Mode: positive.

{"spectrumId": "S1", "precMz": 398.2395, "z": "1+", "masses": [398.239, 301.186, 300.997, 283.176, 244.165, 244.129, 186.124, 155.082, 129.102, 127.086, 118.086, 116.071, 101.107, 101.060, 89.107, 84.081, 72.081, 70.065], "heights": [21, 5, 3, 32, 4, 4, 44, 14, 100, 12, 15, 10, 3, 6, 3, 19, 4, 55], "label": ["C18H32N5O5+ (precursor)", "C13H25N4O4+ (loss of C5H7NO)", "", "C13H23N4O3+", "", "", "C8H16N3O2+", "C7H11N2O2+", "C6H13N2O+", "C6H11N2O+", "C5H12NO2+", "C5H10NO2+", "", "C5H9O2+", "", "C5H10N+", "", "C4H8N+"]}
Interpretation: Ion C18H32N5O5+, likely [M+H]+ of C18H31N5O5; structure open. Observed at 0.3 min.
Possible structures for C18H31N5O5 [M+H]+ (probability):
- NCCCCC(NC(=O)CNC(=O)C1CCCN1)C(=O)N1CCCC1C(=O)O (in silico) 0.22
- other 0.78

{"spectrumId": "S2", "precMz": 231.1336, "z": "1+", "masses": [231.134, 213.087, 197.064, 196.096, 196.060, 195.076, 184.097, 171.076, 168.102, 128.070, 116.071, 114.091, 114.055, 101.079, 101.060, 100.076, 72.081, 70.065], "heights": [15, 10, 8, 10, 34, 12, 10, 17, 19, 9, 100, 9, 6, 7, 7, 85, 7, 32], "label": ["C10H19N2O4+ (precursor)", "", "", "C10H14NO3+ (loss of H2O + NH3)", "", "", "C9H14NO3+ (loss of CH5NO)", "C7H11N2O3+ (loss of C3H8O)", "C9H14NO2+ (loss of CH5NO2)", "C6H10NO2+", "C5H10NO2+", "C6H12NO+", "C5H8NO2+", "", "C5H9O2+", "C5H10NO+", "C4H10N+", "C4H8N+"]}
Interpretation: Composition C10H19N2O4+; not identified further. Observed at 0.3 min.

{"spectrumId": "S3", "precMz": 311.2322, "z": "1+", "masses": [311.232, 294.206, 252.973, 195.138, 139.075, 120.081, 103.076, 101.060, 81.879, 72.081, 70.065, 59.050], "heights": [100, 20, 4, 15, 18, 6, 4, 5, 3, 3, 6, 21], "label": ["C17H31N2O3+ (precursor)", "C17H28NO3+ (loss of NH3)", "", "C12H19O2+", "C8H11O2+", "C8H10N+", "C5H11O2+", "C5H9O2+", "", "C4H10N+", "C4H8N+", "C3H7O+"]}
Interpretation: Ion formula probably C17H31N2O3+. Observed at 3.0 min.

{"spectrumId": "S4", "precMz": 551.2825, "z": "1+", "masses": [476.251, 448.255, 383.228, 363.167, 335.171, 286.176, 280.203, 267.116, 266.113, 183.149, 183.077, 70.065], "heights": [3, 11, 4, 21, 18, 3, 2, 2, 49, 8, 3, 100], "label": ["", "C22H34N5O5+", "", "C17H23N4O5+", "C16H23N4O4+", "", "", "", "C12H16N3O4+", "C10H19N2O+", "", "C4H8N+"]}
Interpretation: Ion C25H39N6O8+, likely [M+H]+ of C25H38N6O8; structure open. Likely class: Polypeptides. Observed at 2.6 min.

{"spectrumId": "S5", "precMz": 159.1490, "z": "1+", "masses": [159.149, 143.126, 142.123, 131.974, 113.964, 113.071, 103.123, 100.075, 90.948, 87.100, 86.096, 86.060, 74.060, 72.937, 72.081, 70.065, 69.070, 57.034], "heights": [44, 2, 58, 11, 16, 2, 5, 2, 3, 3, 100, 12, 3, 3, 8, 4, 4, 4], "label": ["C8H19N2O+ (precursor)", "", "C8H16NO+ (loss of NH3)", "", "", "", "C5H15N2+ (loss of C3H4O)", "C5H10NO+ (loss of C3H9N)", "", "", "C5H12N+ (loss of C3H7NO)", "C4H8NO+ (loss of C4H11N)", "C3H8NO+ (loss of C5H11N)", "", "C4H10N+ (loss of C4H9NO)", "", "C5H9+ (loss of C3H10N2O)", "C3H5O+"]}
Interpretation: [M+H]+ of C3:0 Cadaverine (C8H18N2O); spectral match. CCC(=O)NCCCCCN Ambiguous: putrescine-C4:0 (CCCC(=O)NCCCCN) fits too. Observed at 0.4 min.

{"spectrumId": "S6", "precMz": 667.3447, "z": "1+", "masses": [667.343, 570.293, 474.242, 473.240, 376.187, 279.134, 236.870, 195.113, 167.118, 126.055, 98.060, 71.069, 70.065], "heights": [16, 12, 3, 51, 60, 59, 3, 28, 10, 64, 52, 3, 100], "label": ["C34H47N6O8+ (precursor)", "C29H40N5O7+ (loss of C5H7NO)", "", "C24H33N4O6+", "C19H26N3O5+", "C14H19N2O4+", "", "C10H15N2O2+", "C9H15N2O+", "C6H8NO2+", "C5H8NO+", "", "C4H8N+"]}
Interpretation: Ion C34H47N6O8+, likely [M+H]+ of C34H46N6O8; structure open. Observed at 2.5 min.
Possible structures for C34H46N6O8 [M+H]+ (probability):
- O=C(O)C(Cc1ccc(O)cc1)NC(=O)C1CCCN1C(=O)C1CCCN1C(=O)C1CCCN1C(=O)C1CCCN1C(=O)C1CCCN1 (in silico) 0.21
- other 0.79

{"spectrumId": "S7", "precMz": 244.1653, "z": "1+", "masses": [244.165, 227.139, 227.103, 226.155, 226.119, 209.128, 147.113, 130.086, 129.102, 116.070, 112.896, 101.107, 85.084, 84.081, 84.044, 70.065], "heights": [24, 7, 4, 6, 5, 5, 10, 3, 14, 14, 3, 12, 3, 100, 2, 12], "label": ["C11H22N3O3+ (precursor)", "C11H19N2O3+ (loss of NH3)", "", "C11H20N3O2+ (loss of H2O)", "", "C11H17N2O2+ (loss of H2O + NH3)", "C6H15N2O2+ (loss of C5H7NO)", "C6H12NO2+", "C6H13N2O+", "C5H10NO2+", "", "C5H13N2+", "", "C5H10N+", "C4H6NO+", "C4H8N+"]}
Interpretation: [M+H]+ of C11H21N3O3. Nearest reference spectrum Lysylproline, NCCCCC(N)C(=O)N1CCCC1C(=O)O; the fit is partial, so an isomer is as likely. Observed at 0.3 min.

{"spectrumId": "S8", "precMz": 360.2377, "z": "1+", "masses": [360.239, 301.842, 260.150, 159.065, 146.118, 123.116, 102.091, 84.089, 70.065, 62.060], "heights": [100, 6, 15, 14, 90, 20, 38, 7, 71, 7], "label": ["C18H34NO6+ (precursor)", "", "C12H22NO5+", "C7H11O4+", "C7H16NO2+", "C9H15+", "C5H12NO+", "", "C4H8N+", "C2H8NO+"]}
Interpretation: Composition C18H34NO6+; not identified further. Observed at 2.4 min.

{"spectrumId": "S9", "precMz": 706.2886, "z": "1+", "masses": [363.151, 346.125, 344.144, 326.135, 298.139, 276.118, 259.092, 258.108, 245.077, 227.066, 216.098, 199.072, 187.108, 181.061, 105.066, 84.044, 72.081, 60.045], "heights": [27, 23, 17, 23, 21, 31, 44, 46, 51, 25, 62, 25, 16, 24, 35, 28, 100, 35], "label": ["", "", "", "", "C13H20N3O5+", "C10H18N3O6+", "C10H15N2O6+", "C10H16N3O5+", "C9H13N2O6+", "C9H11N2O5+", "C8H14N3O4+", "C8H11N2O4+", "C8H15N2O3+", "C8H9N2O3+", "C3H9N2O2+", "C4H6NO+", "C4H10N+", "C2H6NO+"]}
Interpretation: Composition C27H44N7O15+; not identified further. Observed at 0.4 min.

{"spectrumId": "S10", "precMz": 600.2736, "z": "1+", "masses": [357.152, 340.126, 246.120, 245.132, 244.129, 229.093, 227.102, 226.083, 155.081, 147.076, 132.077, 130.050, 127.087, 115.050, 101.071, 87.055, 84.044, 70.065], "heights": [10, 5, 11, 8, 100, 14, 6, 8, 6, 34, 5, 8, 11, 15, 6, 25, 6, 43], "label": ["", "C13H18N5O6+", "", "", "C10H18N3O4+", "C8H13N4O4+", "C10H15N2O4+", "", "C7H11N2O2+", "C5H11N2O3+", "C4H10N3O2+", "C5H8NO3+", "C6H11N2O+", "C4H7N2O2+", "C4H9N2O+", "C3H7N2O+", "C4H6NO+", "C4H8N+"]}
Interpretation: Ion C23H38N9O10+, likely [M+H]+ of C23H37N9O10; structure open. Observed at 0.4 min.

{"spectrumId": "S11", "precMz": 302.1490, "z": "1+", "masses": [302.148, 286.861, 286.128, 285.122, 257.130, 172.076, 171.077, 170.060, 160.095, 159.092, 144.081, 132.080, 130.065, 116.071, 114.055, 110.071, 70.065], "heights": [3, 2, 3, 46, 4, 4, 3, 21, 3, 100, 12, 21, 9, 23, 17, 3, 28], "label": ["C16H20N3O3+ (precursor)", "", "", "C16H17N2O3+ (loss of NH3)", "", "", "", "C11H8NO+", "", "C10H11N2+", "C10H10N+", "C9H10N+", "", "", "", "", ""]}
Interpretation: Level 3: C16H19N3O3 | [M+H]+ | trp-pro or isomer | NC(Cc1c[nH]c2ccccc12)C(=O)N1CCCC1C(=O)O. Observed at 2.5 min.

{"spectrumId": "S12", "precMz": 238.1180, "z": "1+", "masses": [238.118, 192.113, 95.060, 70.065], "heights": [27, 58, 34, 100], "label": ["C11H16N3O3+ (precursor)", "C10H14N3O+ (loss of CH2O2)", "C5H7N2+", "C4H8N+"]}
Interpretation: Ion C11H16N3O3+, likely [M+H]+ of C11H15N3O3; structure open. Observed at 1.2 min.

{"spectrumId": "S13", "precMz": 453.3432, "z": "1+", "masses": [453.342, 436.337, 435.333, 332.112, 322.250, 210.168, 209.165, 114.091, 113.108, 96.863, 96.081, 70.066], "heights": [100, 8, 55, 8, 29, 7, 37, 33, 9, 6, 12, 8], "label": ["C24H45N4O4+ (precursor)", "", "C24H43N4O3+ (loss of H2O)", "", "C20H34O3+•", "", "C12H21N2O+", "C6H12NO+", "C6H13N2+", "", "C6H10N+", "C4H8N+"]}
Interpretation: Composition C24H45N4O4+; not identified further. Likely class: Lactams. Observed at 3.0 min.

{"spectrumId": "S14", "precMz": 283.1645, "z": "1+", "masses": [283.165, 265.154, 248.149, 247.144, 238.172, 237.169, 223.144, 177.139, 161.117, 140.183, 133.086, 117.091, 115.964, 103.075, 98.097, 89.060, 59.050], "heights": [100, 36, 2, 47, 3, 4, 6, 8, 2, 1, 3, 2, 2, 10, 2, 3, 14], "label": ["C14H23N2O4+ (precursor)", "C14H21N2O3+ (loss of H2O)", "", "C14H19N2O2+ (loss of 2 H2O)", "", "", "C12H19N2O2+ (loss of C2H4O2)", "C11H17N2+", "C8H17O3+", "", "", "C6H13O2+", "", "C5H11O2+", "", "", "C3H7O+"]}
Interpretation: Ion C14H23N2O4+, likely [M+H]+ of C14H22N2O4; structure open. Observed at 2.4 min.

{"spectrumId": "S15", "precMz": 495.2560, "z": "1+", "masses": [495.256, 380.229, 342.185, 341.182, 283.176, 252.134, 244.129, 195.113, 186.123, 156.085, 155.081, 147.076, 130.050, 129.102, 127.086, 126.055, 98.060, 70.065], "heights": [9, 4, 6, 75, 5, 24, 44, 8, 5, 3, 100, 14, 4, 10, 87, 9, 7, 78], "label": ["C22H35N6O7+ (precursor)", "C18H30N5O4+", "", "C15H25N4O5+", "", "C12H18N3O3+", "C10H18N3O4+", "C10H15N2O2+", "C8H16N3O2+", "", "C7H11N2O2+", "C5H11N2O3+", "", "C6H13N2O+", "C6H11N2O+", "C6H8NO2+", "C5H8NO+", "C4H8N+"]}
Interpretation: Ion C22H35N6O7+, likely [M+H]+ of C22H34N6O7; structure open. Observed at 0.4 min.
Possible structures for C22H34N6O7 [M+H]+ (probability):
- NCC(=O)N1CCCC1C(=O)N1CCCC1C(=O)N1CCCC1C(=O)NC(CCC(N)=O)C(=O)O (in silico) 0.23
- other 0.77

{"spectrumId": "S16", "precMz": 270.1442, "z": "1+", "masses": [270.145, 213.123, 173.092, 155.081, 127.086, 116.071, 70.065], "heights": [5, 4, 2, 52, 100, 4, 61], "label": ["C12H20N3O4+ (precursor)", "", "", "C7H11N2O2+", "C6H11N2O+", "C5H10NO2+", "C4H8N+"]}
Interpretation: Composition C12H20N3O4+; not identified further. Observed at 0.4 min.

{"spectrumId": "S17", "precMz": 637.2923, "z": "1+", "masses": [491.226, 469.240, 380.193, 372.187, 363.165, 355.162, 341.182, 335.171, 323.171, 266.113, 258.108, 244.128, 226.119, 212.139, 195.113, 183.076, 115.087, 70.065], "heights": [6, 13, 11, 7, 7, 6, 13, 9, 18, 30, 5, 6, 16, 8, 6, 6, 5, 100], "label": ["", "C20H33N6O7+", "", "", "", "", "", "", "", "C12H16N3O4+", "C10H16N3O5+", "", "C10H16N3O3+", "C10H18N3O2+", "C10H15N2O2+", "C8H11N2O3+", "C5H11N2O+", "C4H8N+"]}
Interpretation: Ion C27H41N8O10+, likely [M+H]+ of C27H40N8O10; structure open. Observed at 0.6 min.
Possible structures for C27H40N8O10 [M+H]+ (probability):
- NC(=O)CCC(NC(=O)C(CCC(N)=O)NC(=O)C1CCCN1C(=O)C1CCCN1C(=O)CNC(=O)C1CCC(=O)N1)C(=O)O (in silico) 0.16
- other 0.84

{"spectrumId": "S18", "precMz": 349.1874, "z": "1+", "masses": [349.186, 275.057, 252.134, 213.122, 195.113, 181.907, 155.081, 132.101, 127.086, 126.055, 98.060, 90.024, 86.096, 71.069, 70.065], "heights": [25, 7, 11, 7, 12, 8, 33, 15, 10, 10, 8, 6, 10, 7, 100], "label": ["C17H25N4O4+ (precursor)", "", "C12H18N3O3+ (loss of C5H7NO)", "", "C10H15N2O2+", "", "C7H11N2O2+", "C6H14NO2+", "C6H11N2O+", "C6H8NO2+", "C5H8NO+", "", "C5H12N+", "", "C4H8N+"]}
Interpretation: Ion C17H25N4O4+, likely [M+H]+ of C17H24N4O4; structure open. Observed at 0.8 min.
Possible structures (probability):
- O=C1NCC(=O)N2CCCC2C(=O)N2CCCC2C(=O)N2CCCC12 as [M+H]+ (in silico) 0.14
- O=C(O)C1CCCN1C(=O)CNC(=O)C1CCCN1C(=O)C1CCCN1 as [M+H-H2O]+ (in silico) 0.04
- other 0.82

{"spectrumId": "S19", "precMz": 104.1069, "z": "1+", "masses": [104.107, 87.100, 87.044, 86.096, 69.070, 60.081, 58.066], "heights": [52, 12, 2, 100, 9, 8, 6], "label": ["C5H14NO+ (precursor)", "", "", "C5H12N+ (loss of H2O)", "C5H9+ (loss of H2O + NH3)", "C3H10N+ (loss of C2H4O)", "C3H8N+ (loss of C2H6O)"]}
Interpretation: Composition C5H14NO+; not identified further. Observed at 0.3 min.

{"spectrumId": "S20", "precMz": 407.2300, "z": "1+", "masses": [407.228, 311.178, 310.175, 214.127, 213.123, 195.113, 167.118, 126.055, 116.070, 98.060, 70.065], "heights": [49, 4, 44, 5, 100, 27, 12, 50, 20, 43, 77], "label": ["C20H31N4O5+ (precursor)", "", "C15H24N3O4+ (loss of C5H7NO)", "", "C10H17N2O3+", "C10H15N2O2+", "C9H15N2O+", "C6H8NO2+", "C5H10NO2+", "C5H8NO+", "C4H8N+"]}
Interpretation: Ion C20H31N4O5+, likely [M+H]+ of C20H30N4O5; structure open. Observed at 0.5 min.
Possible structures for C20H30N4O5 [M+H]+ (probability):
- O=C(O)C1CCCN1C(=O)C1CCCN1C(=O)C1CCCN1C(=O)C1CCCN1 (in silico) 0.22
- O=C(OC(=O)C1CCCN1C(=O)C1CCCN1)C1CCCN1C(=O)C1CCCN1 0.03
- other 0.75

{"spectrumId": "S21", "precMz": 651.3502, "z": "1+", "masses": [651.360, 407.229, 310.175, 276.851, 271.257, 245.126, 217.134, 213.123, 195.113, 167.118, 126.055, 120.081, 116.071, 98.060, 70.065], "heights": [8, 77, 52, 8, 7, 10, 12, 68, 28, 8, 34, 34, 13, 7, 100], "label": ["", "C20H31N4O5+", "C15H24N3O4+", "", "", "", "C13H17N2O+", "C10H17N2O3+", "C10H15N2O2+", "C9H15N2O+", "C6H8NO2+", "C8H10N+", "C5H10NO2+", "C5H8NO+", "C4H8N+"]}
Interpretation: Ion C34H47N6O7+, likely [M+H]+ of C34H46N6O7; structure open. Observed at 3.0 min.
Possible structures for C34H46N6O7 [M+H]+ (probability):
- NC(Cc1ccccc1)C(=O)N1CCCC1C(=O)N1CCCC1C(=O)N1CCCC1C(=O)N1CCCC1C(=O)N1CCCC1C(=O)O (in silico) 0.15
- other 0.85

{"spectrumId": "S22", "precMz": 230.1859, "z": "1+", "masses": [230.186, 213.160, 196.060, 195.113, 183.113, 130.086, 128.951, 128.071, 116.071, 114.091, 112.076, 101.060, 100.076, 95.060, 86.096, 84.081, 72.081, 70.065], "heights": [63, 7, 9, 5, 4, 6, 5, 5, 7, 9, 4, 14, 100, 18, 10, 14, 6, 9], "label": ["C11H24N3O2+ (precursor)", "C11H21N2O2+ (loss of NH3)", "", "", "", "C6H12NO2+", "", "C6H10NO2+", "C5H10NO2+", "C6H12NO+", "C6H10NO+", "C5H9O2+", "C5H10NO+", "C5H7N2+", "C5H12N+", "C5H10N+", "C4H10N+", "C4H8N+"]}
Interpretation: Ion C11H24N3O2+, likely [M+H]+ of C11H23N3O2; structure open. Observed at 0.4 min.

{"spectrumId": "S23", "precMz": 520.3126, "z": "1+", "masses": [520.315, 311.179, 310.175, 213.123, 211.144, 195.113, 183.149, 167.117, 126.055, 116.071, 98.060, 86.096, 70.065], "heights": [3, 6, 100, 69, 12, 16, 13, 6, 14, 12, 10, 3, 51], "label": ["C26H42N5O6+ (precursor)", "", "C15H24N3O4+", "C10H17N2O3+", "C11H19N2O2+", "C10H15N2O2+", "C10H19N2O+", "C9H15N2O+", "C6H8NO2+", "C5H10NO2+", "C5H8NO+", "", "C4H8N+"]}
Interpretation: Ion C26H42N5O6+, likely [M+H]+ of C26H41N5O6; structure open. Likely class: Polypeptides. Observed at 2.3 min.
Possible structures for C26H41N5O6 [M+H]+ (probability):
- CCC(C)C(N)C(=O)N1CCCC1C(=O)N1CCCC1C(=O)N1CCCC1C(=O)N1CCCC1C(=O)O (in silico) 0.12
- CC(C)CC(N)C(=O)N1CCCC1C(=O)N1CCCC1C(=O)N1CCCC1C(=O)N1CCCC1C(=O)O (in silico) 0.08
- other 0.80

{"spectrumId": "S24", "precMz": 601.3346, "z": "1+", "masses": [501.895, 407.229, 399.005, 310.176, 213.123, 195.113, 167.117, 126.055, 116.070, 98.060, 70.065, 50.049], "heights": [6, 65, 6, 69, 100, 33, 10, 62, 12, 27, 82, 5], "label": ["", "C20H31N4O5+", "", "C15H24N3O4+", "C10H17N2O3+", "C10H15N2O2+", "C9H15N2O+", "C6H8NO2+", "C5H10NO2+", "C5H8NO+", "C4H8N+", ""]}
Interpretation: Ion C30H45N6O7+, likely [M+H]+ of C30H44N6O7; structure open. Observed at 2.8 min.
Possible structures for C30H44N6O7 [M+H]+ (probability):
- O=C(O)C1CCCN1C(=O)C1CCCN1C(=O)C1CCCN1C(=O)C1CCCN1C(=O)C1CCCN1C(=O)C1CCCN1 0.57
- other 0.43

{"spectrumId": "S25", "precMz": 279.1698, "z": "1+", "masses": [279.171, 204.044, 166.086, 124.087, 120.081, 86.096, 70.065], "heights": [5, 11, 9, 7, 35, 100, 11], "label": ["C15H23N2O3+ (precursor)", "", "C9H12NO2+", "", "C8H10N+", "C5H12N+", "C4H8N+"]}
Interpretation: Ion C15H23N2O3+, likely [M+H]+ of C15H22N2O3; structure open. Observed at 2.7 min.
Possible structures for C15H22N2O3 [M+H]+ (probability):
- H-Ile-Phe, CCC(C)C(N)C(=O)NC(Cc1ccccc1)C(=O)O 0.16
- H-Leu-Phe-OH, CC(C)CC(N)C(=O)NC(Cc1ccccc1)C(=O)O 0.12
- other 0.72

{"spectrumId": "S26", "precMz": 398.2039, "z": "1+", "masses": [398.199, 349.683, 341.180, 283.176, 252.134, 244.129, 213.123, 186.124, 155.081, 147.076, 130.050, 129.102, 127.087, 121.064, 116.071, 84.081, 84.044, 70.065], "heights": [15, 4, 3, 10, 8, 30, 18, 10, 55, 10, 4, 26, 91, 7, 5, 6, 6, 100], "label": ["C17H28N5O6+ (precursor)", "", "", "C13H23N4O3+", "C12H18N3O3+", "C10H18N3O4+", "C10H17N2O3+", "C8H16N3O2+", "C7H11N2O2+", "C5H11N2O3+", "C5H8NO3+", "C6H13N2O+", "C6H11N2O+", "C8H9O+", "C5H10NO2+", "C5H10N+", "C4H6NO+", "C4H8N+"]}
Interpretation: Ion C17H28N5O6+, likely [M+H]+ of C17H27N5O6; structure open. Observed at 0.4 min.
Possible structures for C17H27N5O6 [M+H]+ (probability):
- NCC(=O)N1CCCC1C(=O)N1CCCC1C(=O)NC(CCC(N)=O)C(=O)O (in silico) 0.22
- other 0.78

{"spectrumId": "S27", "precMz": 861.4508, "z": "1+", "masses": [826.092, 667.343, 570.291, 551.003, 473.238, 431.951, 376.186, 292.166, 279.134, 213.773, 195.113, 167.118, 126.055, 102.112, 98.060, 70.065], "heights": [5, 16, 6, 4, 46, 5, 63, 6, 69, 5, 36, 23, 72, 4, 62, 100], "label": ["", "", "C29H40N5O7+", "", "", "", "C19H26N3O5+", "C15H22N3O3+", "C14H19N2O4+", "", "C10H15N2O2+", "C9H15N2O+", "C6H8NO2+", "", "C5H8NO+", "C4H8N+"]}
Interpretation: Ion C44H61N8O10+, likely [M+H]+ of C44H60N8O10; structure open. Observed at 2.7 min.
Possible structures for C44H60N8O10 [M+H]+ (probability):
- O=C(O)C(Cc1ccc(O)cc1)NC(=O)C1CCCN1C(=O)C1CCCN1C(=O)C1CCCN1C(=O)C1CCCN1C(=O)C1CCCN1C(=O)C1CCCN1C(=O)C1CCCN1 (in silico) 0.22
- other 0.78

{"spectrumId": "S28", "precMz": 297.1901, "z": "1+", "masses": [232.930, 177.111, 147.101, 133.086, 103.075, 89.060, 87.044, 70.065, 59.049], "heights": [3, 3, 3, 48, 3, 100, 3, 3, 12], "label": ["", "", "", "C6H13O3+", "", "C4H9O2+", "", "", "C3H7O+"]}
Interpretation: Ion C13H29O7+, likely [M+H]+ of C13H28O7; structure open. Observed at 2.3 min.
Possible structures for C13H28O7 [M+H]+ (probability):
- hexaethylene glycol monomethyl ether, COCCOCCOCCOCCOCCOCCO 0.19
- CC(CO)OCCOCCOCCOCCOCCO (in silico) 0.11
- OCCCOCCOCCOCCOCCOCCO 0.10
- CC(O)COCCOCCOCCOCCOCCO 0.09
- other 0.51

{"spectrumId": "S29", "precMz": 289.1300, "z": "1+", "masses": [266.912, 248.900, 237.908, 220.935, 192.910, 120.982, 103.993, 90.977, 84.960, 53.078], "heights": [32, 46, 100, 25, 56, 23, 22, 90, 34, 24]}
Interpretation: No annotation. Observed at 1.7 min.

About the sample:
Source: Homo sapiens
Mass spectrometer: Q Exactive
Preparation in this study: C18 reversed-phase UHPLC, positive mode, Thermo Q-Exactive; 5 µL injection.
Time: 12:00
Method: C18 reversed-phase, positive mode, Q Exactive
Project: SEED - - part 1 Jan 2018
Repository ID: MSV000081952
